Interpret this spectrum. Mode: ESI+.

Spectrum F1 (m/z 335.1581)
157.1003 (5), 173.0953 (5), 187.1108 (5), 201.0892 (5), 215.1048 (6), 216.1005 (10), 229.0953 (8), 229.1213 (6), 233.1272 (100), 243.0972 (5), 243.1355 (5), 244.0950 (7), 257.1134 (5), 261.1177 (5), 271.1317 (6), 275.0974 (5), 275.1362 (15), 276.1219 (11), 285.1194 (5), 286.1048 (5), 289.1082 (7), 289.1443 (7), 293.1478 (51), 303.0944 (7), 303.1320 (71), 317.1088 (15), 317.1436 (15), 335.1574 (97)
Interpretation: Ion formula C17H23N2O5+; adduct and structure open. RT 4.2 min.
Fragment ions: 157.1003 = C12H13+ loss of C5H10N2O5 | 173.0953 = C12H13O+ loss of C5H10N2O4 | 187.1108 = C13H15O+ loss of C4H8N2O4 | 201.0892 = C13H13O2+ loss of C4H10N2O3 | 215.1048 = C14H15O2+ loss of C3H8N2O3 | 216.1005 = C13H14NO2+ loss of C4H9NO3 | 229.0953 = C13H13N2O2+ loss of C4H10O3 | 229.1213 = C15H17O2+ loss of C2H6N2O3 | 233.1272 = C13H17N2O2+ loss of C4H6O3 | 244.0950 = C14H14NO3+ loss of C3H9NO2 | 276.1219 = C15H18NO4+ loss of C2H5NO | 286.1048 = C16H16NO4+ loss of CH7NO | 293.1478 = C15H21N2O4+ loss of C2H2O | 303.1320 = C16H19N2O4+ loss of CH4O | 335.1574 = C17H23N2O5+ (precursor)

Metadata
Source given for the study: environmental samples
Preparation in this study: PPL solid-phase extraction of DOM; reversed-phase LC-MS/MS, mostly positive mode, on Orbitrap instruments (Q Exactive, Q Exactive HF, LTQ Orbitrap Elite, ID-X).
Method: laboratory 30
Extract: PPL solid-phase extraction
Material: marine dissolved organic matter, PPL extract
Project: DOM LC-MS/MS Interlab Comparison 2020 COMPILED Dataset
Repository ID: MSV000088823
